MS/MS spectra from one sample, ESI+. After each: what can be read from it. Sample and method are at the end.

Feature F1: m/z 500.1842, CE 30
peak 58.0660 / 162 C3H8N+, peak 114.0380 / 40, peak 116.0710 / 40, peak 120.0813 / 585 C8H10N+, peak 140.1425 / 106, peak 148.0753 / 58 C9H10NO+, peak 160.0432 / 897 C6H10NO2S+, peak 166.0871 / 1000 C9H12NO2+, peak 167.0905 / 49, peak 176.0714 / 186 C10H10NO2+, peak 217.0641 / 235, peak 220.0423 / 103, peak 223.1078 / 34, peak 335.1087 / 42 C24H15O2+
Call: Ion C25H30N3O6S+, likely [M+H]+ of C25H29N3O6S; structure open. Likely class: Carboxylic acids and derivatives. RT = 12.2 min.
Ranked candidates for C25H29N3O6S [M+H]+: 0.23 CC1(C)SC(C(NC(=O)Cc2ccccc2)C(=O)NC(Cc2ccccc2)C(=O)O)NC1C(=O)O (in silico); 0.77 something else

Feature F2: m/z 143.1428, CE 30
peak 52.9714 / 325, peak 69.0707 / 715 C5H9+ (C4H10O lost), peak 84.9605 / 535, peak 111.1177 / 1000 C8H15+ (CH4O lost), peak 114.9560 / 385, peak 116.9729 / 393
Call: Composition C9H19O+; not identified further. RT = 10.3 min.
Ranked candidates for C9H18O [M+H]+: 0.19 3,3,5-Trimethylcyclohexanol, CC1CC(O)CC(C)(C)C1; 0.12 8-methoxyoct-1-ene, C=CCCCCCCOC; 0.69 something else

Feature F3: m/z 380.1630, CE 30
peak 57.0709 / 45 C4H9+, peak 71.0863 / 29, peak 85.1018 / 22, peak 114.0380 / 44 C5H8NS+, peak 123.0817 / 21, peak 160.0428 / 1000 C6H10NO2S+, peak 161.0463 / 30, peak 176.0714 / 725 C10H10NO2+, peak 177.0730 / 50, peak 354.8368 / 38
Call: Ion C18H26N3O4S+; neutral C18H25N3O4S, RDBE 8; structure open. RT = 10.9 min

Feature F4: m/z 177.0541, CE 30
peak 84.9605 / 41, peak 88.0223 / 23, peak 114.9562 / 23, peak 117.9800 / 21, peak 149.0232 / 1000 C8H5O3+ (C2H4 lost), peak 150.0272 / 41
Call: Composition C10H9O3+; not identified further. May be an in-source fragment. RT = 12.3 min

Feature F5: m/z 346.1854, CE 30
peak 70.0657 / 444, peak 88.0763 / 580, peak 89.0597 / 479 C4H9O2+, peak 121.1011 / 482 C9H13+, peak 139.1129 / 658 C9H15O+, peak 167.1069 / 860 C10H15O2+, peak 169.0871 / 812 C9H13O3+, peak 185.0807 / 1000 C9H13O4+
Call: Composition C16H28NO7+; not identified further. RT = 8.0 min

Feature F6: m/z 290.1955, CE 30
peak 57.0709 / 204 C4H9+, peak 70.1014 / 975, peak 100.1131 / 210, peak 120.0887 / 192, peak 121.1011 / 234 C9H13+, peak 149.1337 / 289 C11H17+, peak 169.0869 / 871, peak 173.1330 / 367 C13H17+, peak 185.1190 / 277, peak 191.1435 / 556 C13H19O+ (CH9NO4 lost), peak 209.1544 / 1000 C13H21O2+ (CH7NO3 lost), peak 219.1380 / 335 C14H19O2+ (H9NO3 lost), peak 227.1280 / 339 C12H19O4+ (C2H9NO lost), peak 237.1486 / 233 C14H21O3+ (2 H2O + NH3 lost)
Call: Composition C14H28NO5+; not identified further. RT = 11.4 min

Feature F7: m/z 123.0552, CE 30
peak 79.0550 / 28, peak 80.0502 / 85 C5H6N+ (HNCO lost), peak 81.0707 / 44, peak 95.0494 / 21, peak 96.0450 / 37 C5H6NO+ (HCN lost), peak 123.0558 / 1000 C6H7N2O+ (precursor)
Call: Ion C6H7N2O+, likely [M+H]+ of C6H6N2O; structure open. RT = 9.0 min.
Ranked candidates for C6H6N2O [M+H]+: 0.30 Nicotinamide, NC(=O)c1cccnc1; 0.30 Isonicotinamide, NC(=O)c1ccncc1; 0.03 5H-imidazo[2,1-b][1,3]oxazine, C1=COc2nccn2C1; 0.37 something else

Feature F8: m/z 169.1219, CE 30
peak 55.0552 / 137 C4H7+, peak 57.0709 / 62 C4H9+, peak 67.0553 / 385 C5H7+, peak 69.0706 / 193 C5H9+, peak 71.0499 / 139 C4H7O+ (C6H10O lost), peak 73.0402 / 70, peak 79.0550 / 73 C6H7+ (C4H10O2 lost), peak 81.0708 / 998 C6H9+ (C4H8O2 lost), peak 83.0862 / 80 C6H11+ (C4H6O2 lost), peak 85.0653 / 82 C5H9O+ (C5H8O lost), peak 92.0500 / 230, peak 93.0709 / 179 C7H9+ (C3H8O2 lost), peak 95.0864 / 294 C7H11+ (C3H6O2 lost), peak 97.0654 / 64 C6H9O+ (C4H8O lost), peak 99.0444 / 328 C5H7O2+ (C5H10 lost), peak 106.9442 / 137, peak 107.0861 / 198 C8H11+ (C2H6O2 lost), peak 108.9601 / 350, peak 109.0647 / 1000 C7H9O+ (C3H8O lost), peak 111.0444 / 69 C6H7O2+ (C4H10 lost), peak 113.0602 / 143 C6H9O2+ (C4H8 lost), peak 113.9641 / 121, peak 123.1167 / 892 C9H15+ (CH2O2 lost), peak 126.1274 / 480, peak 127.0759 / 99 C7H11O2+ (C3H6 lost), peak 133.1011 / 168 C10H13+ (2 H2O lost), peak 151.1122 / 387 C10H15O+ (H2O lost), peak 169.1225 / 733 C10H17O2+ (precursor)
Call: Composition C10H17O2+; not identified further. RT = 12.4 min

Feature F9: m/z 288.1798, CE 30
peak 57.0709 / 41 C4H9+, peak 63.0003 / 52, peak 64.9977 / 82, peak 72.0643 / 71, peak 87.8994 / 67, peak 95.0502 / 71 C6H7O+, peak 98.9845 / 57, peak 101.0603 / 43 C5H9O2+, peak 107.0502 / 190 C7H7O+, peak 111.1166 / 52 C8H15+, peak 113.0603 / 97 C6H9O2+, peak 119.0852 / 1000 C9H11+, peak 123.0804 / 60 C8H11O+, peak 124.9998 / 100, peak 135.0802 / 320 C9H11O+, peak 147.1161 / 64, peak 160.9765 / 54, peak 162.9747 / 85, peak 169.1225 / 83 C10H17O2+, peak 171.7883 / 46, peak 184.1693 / 542 C11H22NO+, peak 185.1715 / 94, peak 193.1239 / 113 C12H17O2+ (C2H9NO3 lost), peak 197.1516 / 49, peak 211.1338 / 68 C12H19O3+ (C2H7NO2 lost)
Call: Composition C14H26NO5+; not identified further. RT = 10.6 min

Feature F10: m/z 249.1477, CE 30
peak 55.0552 / 22, peak 58.0660 / 96, peak 81.0707 / 20, peak 85.0653 / 1000 C5H9O+, peak 86.0690 / 28, peak 107.0502 / 27, peak 135.0802 / 170 C9H11O+, peak 140.1441 / 46, peak 149.0595 / 165 C9H9O2+, peak 161.0967 / 44 C11H13O+ (C4H8O2 lost), peak 175.1115 / 128 C12H15O+ (C3H6O2 lost), peak 204.1365 / 51
Call: Composition C15H21O3+; not identified further. RT = 12.5 min.
Ranked candidates for C15H20O3 [M+H]+: 0.08 1-(4-ethoxyphenyl)-2-(1-methoxycyclobutyl)ethanone, CCOc1ccc(C(=O)CC2(OC)CCC2)cc1; 0.05 1-(4-ethoxyphenyl)-2-(oxan-2-yl)ethanone, CCOc1ccc(C(=O)CC2CCCCO2)cc1; 0.87 something else

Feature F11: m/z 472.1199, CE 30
peak 69.0457 / 79 C3H5N2+, peak 70.0658 / 146 C4H8N+, peak 85.0110 / 57 C4H5S+, peak 86.0970 / 106 C5H12N+, peak 91.0548 / 109 C7H7+, peak 113.0055 / 60 C5H5OS+, peak 115.0507 / 59 C4H7N2O2+, peak 116.0710 / 542 C5H10NO2+, peak 131.0172 / 150 C5H7O2S+, peak 136.0760 / 48 C8H10NO+, peak 148.0428 / 84 C5H10NO2S+, peak 159.0930 / 175 C10H11N2+, peak 160.0429 / 199 C6H10NO2S+, peak 169.0433 / 46 C7H9N2OS+, peak 176.0714 / 355 C10H10NO2+, peak 187.0546 / 50, peak 188.0608 / 47, peak 203.0819 / 594 C11H11N2O2+, peak 204.0654 / 117 C11H10NO3+, peak 217.0971 / 52 C12H13N2O2+, peak 233.0932 / 234 C12H13N2O3+, peak 236.0375 / 120, peak 261.0861 / 104, peak 301.1170 / 117, peak 323.1064 / 44 C15H19N2O4S+, peak 333.0873 / 71, peak 351.1011 / 1000 C16H19N2O5S+, peak 352.1028 / 102
Call: Ion C19H26N3O7S2+, likely [M+H]+ of C19H25N3O7S2; structure open. RT = 10.9 min.
Ranked candidates for C19H25N3O7S2 [M+H]+: 0.21 CC1(C)C(C(=O)O)NC(C(NC(=O)Cc2ccccc2)C(=O)NC(CS)C(=O)O)S1=O (in silico); 0.79 something else

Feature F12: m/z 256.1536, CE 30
peak 57.0705 / 221 C4H9+, peak 58.0660 / 157, peak 69.0707 / 171 C5H9+, peak 72.0817 / 224, peak 81.0707 / 200 C6H9+, peak 89.0605 / 322 C4H9O2+, peak 95.0854 / 196 C7H11+, peak 97.0654 / 216 C6H9O+, peak 111.0444 / 267 C6H7O2+, peak 121.1024 / 180 C9H13+, peak 123.0804 / 396 C8H11O+, peak 133.0866 / 152 C6H13O3+, peak 144.8643 / 149, peak 161.0971 / 1000 C11H13O+ (C2H9NO3 lost), peak 162.0982 / 233, peak 179.1062 / 189, peak 181.0867 / 347 C10H13O3+ (C3H9NO lost), peak 221.1173 / 203 C13H17O3+ (H2O + NH3 lost)
Call: Composition C13H22NO4+; not identified further. RT = 9.8 min

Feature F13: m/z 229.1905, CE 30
peak 57.0709 / 159 C4H9+, peak 67.0552 / 130 C5H7+, peak 69.0707 / 149 C5H9+, peak 81.0707 / 150 C6H9+, peak 83.0862 / 161 C6H11+, peak 85.0401 / 1000 C3H5N2O+, peak 88.0763 / 390 C4H10NO+, peak 95.0863 / 282 C7H11+, peak 96.9956 / 199, peak 103.0501 / 181 C3H7N2O2+, peak 107.0859 / 220 C8H11+, peak 109.1014 / 361 C8H13+, peak 111.0810 / 213 C7H11O+, peak 115.0753 / 213 C6H11O2+, peak 121.1011 / 106 C9H13+, peak 123.0804 / 293 C8H11O+, peak 133.1011 / 130 C10H13+ (C2H12N2O2 lost), peak 137.0965 / 156 C9H13O+ (C3H12N2O lost), peak 151.1120 / 240 C10H15O+ (C2H10N2O lost), peak 165.0908 / 193, peak 167.1069 / 115, peak 169.0871 / 304, peak 179.1062 / 385, peak 182.1546 / 301 C11H20NO+ (CH5NO lost), peak 193.0857 / 137, peak 193.8002 / 112, peak 202.2282 / 112, peak 211.1804 / 513 C12H23N2O+ (H2O lost)
Call: Ion C12H25N2O2+, likely [M+H]+ of C12H24N2O2; structure open. RT = 9.3 min

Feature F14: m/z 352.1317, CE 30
peak 70.0657 / 24, peak 71.8790 / 21, peak 91.0551 / 52 C7H7+ benzyl/tropylium, peak 113.0055 / 23, peak 114.0380 / 36 C5H8NS+, peak 116.0710 / 36, peak 160.0430 / 1000 C6H10NO2S+, peak 161.0463 / 23, peak 174.0593 / 25, peak 176.0716 / 818 C10H10NO2+, peak 177.0752 / 62, peak 189.0702 / 54, peak 203.0819 / 49
Call: Putatively Penicillin G (C16H18N2O4S, [M+NH4]+): O=C(O)C1N2C(=O)C(NC(=O)Cc3ccccc3)C2SC1(C)C. RT = 10.9 min

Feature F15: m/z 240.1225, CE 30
peak 57.0345 / 58 C3H5O+, peak 59.0498 / 41 C3H7O+, peak 75.0450 / 56 C3H7O2+, peak 81.0707 / 22 C6H9+, peak 89.0605 / 63 C4H9O2+, peak 93.0554 / 40 C3H9O3+, peak 96.1057 / 18, peak 103.0392 / 30 C4H7O3+, peak 105.0338 / 54 C7H5O+, peak 109.1014 / 24 C8H13+, peak 112.8769 / 21, peak 119.9503 / 27, peak 123.0804 / 49 C8H11O+, peak 128.8982 / 18, peak 133.0866 / 33 C6H13O3+, peak 135.0804 / 20 C9H11O+, peak 139.0755 / 21 C8H11O2+, peak 148.0401 / 103, peak 163.0754 / 74 C10H11O2+ (C2H7NO2 lost), peak 166.0506 / 37 C8H8NO3+ (C4H10O lost), peak 181.0867 / 42 C10H13O3+ (C2H5NO lost), peak 194.1179 / 272 C11H16NO2+ (CH2O2 lost), peak 211.0349 / 22, peak 222.1124 / 41 C12H16NO3+ (H2O lost), peak 240.1239 / 1000 C12H18NO4+ (precursor)
Call: Composition C12H18NO4+; not identified further. RT = 7.4 min

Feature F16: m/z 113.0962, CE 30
peak 55.0552 / 87 C4H7+ (C3H6O lost), peak 65.0106 / 62, peak 65.8819 / 57, peak 67.0552 / 131 C5H7+ (C2H6O lost), peak 68.0504 / 124, peak 69.0707 / 77 C5H9+ (C2H4O lost), peak 70.0295 / 181, peak 71.0499 / 87 C4H7O+ (C3H6 lost), peak 79.0550 / 71 C6H7+ (CH6O lost), peak 82.0297 / 235, peak 83.0862 / 98 C6H11+ (CH2O lost), peak 86.0720 / 68, peak 95.0862 / 1000 C7H11+ (H2O lost), peak 96.0816 / 70, peak 97.0654 / 78 C6H9O+ (CH4 lost), peak 113.0970 / 603 C7H13O+ (precursor)
Call: Ion C7H13O+, likely [M+H]+ of C7H12O; structure open. RT = 6.9 min.
Ranked candidates for C7H12O [M+H]+: 0.31 2-methylcyclohexanone, CC1CCCCC1=O; 0.09 Cyclohexanecarboxaldehyde, O=CC1CCCCC1; 0.60 something else

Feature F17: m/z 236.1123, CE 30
peak 57.0709 / 88 C4H9+, peak 59.0498 / 86 C3H7O+, peak 83.9308 / 71, peak 86.0972 / 537, peak 91.0552 / 94 C7H7+, peak 95.0863 / 73 C7H11+, peak 97.0654 / 74 C6H9O+, peak 98.0414 / 49, peak 111.0444 / 100 C6H7O2+, peak 118.0506 / 129, peak 120.0812 / 73, peak 129.0552 / 56 C6H9O3+, peak 155.1078 / 61, peak 159.0663 / 1000 C7H11O4+ (C2H7NO2 lost), peak 177.0909 / 98, peak 179.1062 / 232, peak 190.1225 / 168, peak 191.1059 / 99, peak 219.0488 / 73
Call: Composition C9H18NO6+; not identified further. RT = 8.2 min

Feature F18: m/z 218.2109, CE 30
peak 57.0705 / 8 C4H9+, peak 60.0452 / 8 C2H6NO+, peak 72.0197 / 7, peak 86.0970 / 5 C5H12N+, peak 88.0763 / 20 C4H10NO+, peak 106.0863 / 23 C4H12NO2+, peak 111.0433 / 5, peak 113.0602 / 6, peak 137.1071 / 15, peak 141.0009 / 17, peak 173.1071 / 8, peak 200.2009 / 33 C12H26NO+ (H2O lost), peak 201.1118 / 6, peak 218.2118 / 1000 C12H28NO2+ (precursor)
Call: Composition C12H28NO2+; not identified further. RT = 9.5 min.
Ranked candidates: 0.29 Dodecanoic acid, CCCCCCCCCCCC(=O)O as [M+NH4]+; 0.06 2-[2-hydroxyethyl(octyl)amino]ethanol, CCCCCCCCN(CCO)CCO as [M+H]+; 0.65 something else

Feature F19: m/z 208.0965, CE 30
peak 55.9354 / 43, peak 58.0659 / 48 C3H8N+, peak 59.0502 / 38, peak 72.0452 / 53 C3H6NO+, peak 87.0451 / 39, peak 88.0222 / 50, peak 90.0557 / 1000 C3H8NO2+, peak 90.9481 / 55, peak 91.0551 / 552 C7H7+, peak 93.0708 / 43 C7H9+, peak 104.9644 / 85, peak 107.0859 / 40, peak 111.0011 / 35, peak 114.9571 / 97, peak 115.9644 / 53, peak 117.9801 / 63, peak 120.0812 / 76 C8H10N+ (C3H4O3 lost), peak 121.0657 / 53 C8H9O+ (C3H5NO2 lost), peak 135.0833 / 39, peak 143.9590 / 47, peak 149.0595 / 148 C9H9O2+ (C2H5NO lost), peak 161.0793 / 36, peak 161.9690 / 94, peak 162.1295 / 60, peak 176.0716 / 46 C10H10NO2+ (CH4O lost), peak 189.0726 / 61, peak 193.1595 / 34
Call: Ion C11H14NO3+, likely [M+H]+ of C11H13NO3; structure open. RT = 8.0 min

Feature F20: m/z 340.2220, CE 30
peak 58.0660 / 162 C3H8N+, peak 59.0498 / 22, peak 67.9212 / 23, peak 69.9779 / 26, peak 73.0402 / 50 C2H5N2O+, peak 81.9804 / 20, peak 109.1014 / 32, peak 123.0804 / 42 C8H11O+, peak 140.1441 / 89 C9H18N+, peak 177.1267 / 22, peak 217.1214 / 48, peak 235.1317 / 1000 C12H17N3O2+•, peak 236.1369 / 78, peak 295.1653 / 49 C15H23N2O4+ (C2H7N lost), peak 319.0846 / 25
Call: Formula C17H29N3O4 ([M+H]+), rings plus double bonds: 5. No structure assigned. RT = 12.0 min

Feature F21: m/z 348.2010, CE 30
peak 57.0709 / 21, peak 101.0605 / 85 C5H9O2+, peak 109.0647 / 157 C7H9O+, peak 111.0444 / 32, peak 123.0804 / 47 C8H11O+, peak 127.0759 / 24, peak 136.0625 / 129, peak 147.0653 / 22, peak 169.0870 / 1000 C9H13O3+, peak 170.0904 / 48, peak 185.0807 / 23, peak 187.0959 / 39, peak 207.1382 / 27, peak 277.1427 / 21, peak 295.1509 / 20
Call: Ion C16H30NO7+, likely [M+NH4]+ of C16H26O7; structure open. RT = 7.5 min

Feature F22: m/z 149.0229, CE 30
peak 65.0395 / 20 C5H5+ (C3O3 lost), peak 71.9189 / 17, peak 84.9606 / 74, peak 121.0290 / 134 C7H5O2+ (CO lost), peak 149.0232 / 1000 C8H5O3+ (precursor)
Call: Composition C8H5O3+; not identified further. May be an in-source fragment. RT = 12.3 min

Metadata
Organism or sample type: Homo sapiens
Mass spectrometer: Agilent 6545 QTOF
Extract: 80% methanol
Genotype: KDM2B knockdown (shKDM2B)
Material: breast cancer cells
Strain: MDA-MB-231
Run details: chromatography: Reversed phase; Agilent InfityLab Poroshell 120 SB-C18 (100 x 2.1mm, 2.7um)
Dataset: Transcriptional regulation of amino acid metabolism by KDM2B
